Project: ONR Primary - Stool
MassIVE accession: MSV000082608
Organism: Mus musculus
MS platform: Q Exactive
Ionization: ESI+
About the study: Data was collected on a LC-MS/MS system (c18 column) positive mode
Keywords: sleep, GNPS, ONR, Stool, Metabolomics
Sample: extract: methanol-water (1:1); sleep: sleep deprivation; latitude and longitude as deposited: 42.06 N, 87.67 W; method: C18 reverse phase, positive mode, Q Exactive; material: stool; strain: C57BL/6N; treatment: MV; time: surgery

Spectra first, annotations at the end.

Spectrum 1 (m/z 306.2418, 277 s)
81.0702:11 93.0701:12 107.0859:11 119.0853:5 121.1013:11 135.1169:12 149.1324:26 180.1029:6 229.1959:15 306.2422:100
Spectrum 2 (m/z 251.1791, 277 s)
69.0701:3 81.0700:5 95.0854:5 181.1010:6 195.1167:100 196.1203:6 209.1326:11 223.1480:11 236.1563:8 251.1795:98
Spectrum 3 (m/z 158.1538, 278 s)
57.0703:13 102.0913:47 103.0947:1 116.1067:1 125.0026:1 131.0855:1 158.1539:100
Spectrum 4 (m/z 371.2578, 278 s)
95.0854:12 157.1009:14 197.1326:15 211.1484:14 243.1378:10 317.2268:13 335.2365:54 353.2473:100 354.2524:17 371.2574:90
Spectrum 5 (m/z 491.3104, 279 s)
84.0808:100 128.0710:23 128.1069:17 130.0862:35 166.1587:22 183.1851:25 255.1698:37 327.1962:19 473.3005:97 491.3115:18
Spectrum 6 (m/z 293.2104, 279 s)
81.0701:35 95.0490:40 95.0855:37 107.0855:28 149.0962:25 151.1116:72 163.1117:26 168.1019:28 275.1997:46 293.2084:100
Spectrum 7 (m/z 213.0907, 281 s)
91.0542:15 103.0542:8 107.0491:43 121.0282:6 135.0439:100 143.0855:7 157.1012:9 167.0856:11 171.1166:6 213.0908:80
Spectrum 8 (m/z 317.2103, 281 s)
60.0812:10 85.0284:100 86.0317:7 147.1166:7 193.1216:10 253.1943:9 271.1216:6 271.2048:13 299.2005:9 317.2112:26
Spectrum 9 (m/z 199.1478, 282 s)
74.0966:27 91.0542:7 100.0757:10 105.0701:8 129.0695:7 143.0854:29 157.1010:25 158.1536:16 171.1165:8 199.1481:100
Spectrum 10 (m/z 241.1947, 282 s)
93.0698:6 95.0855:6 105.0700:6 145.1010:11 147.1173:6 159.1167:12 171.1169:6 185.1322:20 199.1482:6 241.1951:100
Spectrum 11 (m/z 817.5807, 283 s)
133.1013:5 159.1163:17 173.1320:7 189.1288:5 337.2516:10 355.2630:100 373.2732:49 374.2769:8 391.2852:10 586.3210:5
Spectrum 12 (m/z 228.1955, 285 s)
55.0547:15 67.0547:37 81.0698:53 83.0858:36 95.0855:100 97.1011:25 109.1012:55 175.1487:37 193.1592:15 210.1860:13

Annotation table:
1 (306.2418): Composition C19H32NO2+; not identified further. Confidence 0.96.
Assigned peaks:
  306.2422 C19H32NO2+ precursor
  229.1959 C17H25+ loss of C2H7NO2
  149.1324 C11H17+
  135.1169 C10H15+
  121.1013 C9H13+
  119.0853 C9H11+
  107.0859 C8H11+
  93.0701 C7H9+
  81.0702 C6H9+
2 (251.1791): Composition C19H23+; not identified further. Confidence 0.99.
Assigned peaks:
  251.1795 C19H23+ precursor
  223.1480 C17H19+ loss of C2H4
  209.1326 C16H17+ loss of C3H6
  195.1167 C15H15+ loss of C4H8
  181.1010 C14H13+ loss of C5H10
  95.0854 C7H11+
  81.0700 C6H9+
3 (158.1538): Likely formula C9H19NO ([M+H]+, ion C9H20NO+).
Assigned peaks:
  158.1539 C9H20NO+ precursor
  102.0913 C5H12NO+ loss of C4H8
  57.0703 C4H9+
4 (371.2578): Composition C24H35O3+; not identified further. Class: Steroids and steroid derivatives. Confidence 1.00.
Assigned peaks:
  371.2574 C24H35O3+ precursor
  353.2473 C24H33O2+ loss of H2O
  335.2365 C24H31O+ loss of 2 H2O
  317.2268 C24H29+ loss of 3 H2O
  243.1378 C16H19O2+
  211.1484 C16H19+
  197.1326 C15H17+
  157.1009 C12H13+
  95.0854 C7H11+
5 (491.3104): Tentative composition C27H43N2O6+. Confidence 0.77.
Assigned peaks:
  491.3115 C27H43N2O6+ precursor
  473.3005 C27H41N2O5+ loss of H2O
  327.1962 C21H27O3+
  255.1698 C13H23N2O3+
  183.1851 C11H23N2+
  166.1587 C11H20N+
  130.0862 C6H12NO2+
  128.1069 C7H14NO+
  128.0710 C6H10NO2+
  84.0808 C5H10N+
6 (293.2104): Unknown.
7 (213.0907): Composition C14H13O2+; not identified further. Class: Stilbenes.
Assigned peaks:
  213.0908 C14H13O2+ precursor
  167.0856 C13H11+ loss of CH2O2
  157.1012 C12H13+ loss of C2O2
  143.0855 C11H11+ loss of C3H2O2
  135.0439 C8H7O2+ loss of C6H6
  121.0282 C7H5O2+ loss of C7H8
  107.0491 C7H7O+
  103.0542 C8H7+
  91.0542 C7H7+
8 (317.2103): Composition C20H29O3+; not identified further.
Assigned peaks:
  317.2112 C20H29O3+ precursor
  299.2005 C20H27O2+ loss of H2O
  271.2048 C19H27O+ loss of CH2O2
  253.1943 C19H25+ loss of CH2O2 + H2O
  193.1216 C12H17O2+
  147.1166 C11H15+
  85.0284 C4H5O2+
9 (199.1478): Composition C15H19+; not identified further. Confidence 1.00.
Assigned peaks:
  199.1481 C15H19+ precursor
  171.1165 C13H15+ loss of C2H4
  157.1010 C12H13+ loss of C3H6
  143.0854 C11H11+ loss of C4H8
  129.0695 C10H9+ loss of C5H10
  105.0701 C8H9+ loss of C7H10
  91.0542 C7H7+
10 (241.1947): Composition C18H25+; not identified further. Confidence 0.99.
Assigned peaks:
  241.1951 C18H25+ precursor
  199.1482 C15H19+ loss of C3H6
  185.1322 C14H17+ loss of C4H8
  171.1169 C13H15+ loss of C5H10
  159.1167 C12H15+ loss of C6H10
  147.1173 C11H15+ loss of C7H10
  145.1010 C11H13+ loss of C7H12
  105.0700 C8H9+
  95.0855 C7H11+
  93.0698 C7H9+
11 (817.5807): Composition C48H81O10+; not identified further. Class: Steroids and steroid derivatives.
Assigned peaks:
  391.2852 C24H39O4+
  373.2732 C24H37O3+
  355.2630 C24H35O2+
  337.2516 C24H33O+
  173.1320 C13H17+
  159.1163 C12H15+
  133.1013 C10H13+
Chance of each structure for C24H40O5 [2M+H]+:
  cholic acid, CC(CCC(=O)O)C1CCC2C3C(O)CC4CC(O)CCC4(C)C3CC(O)C12C: 30%
  something else: 70%
12 (228.1955): Composition C13H26NO2+; not identified further.
Assigned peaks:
  210.1860 C13H24NO+ loss of H2O
  193.1592 C13H21O+ loss of H2O + NH3
  175.1487 C13H19+ loss of 2 H2O + NH3
  109.1012 C8H13+
  97.1011 C7H13+
  95.0855 C7H11+
  83.0858 C6H11+
  81.0698 C6H9+
  67.0547 C5H7+
  55.0547 C4H7+
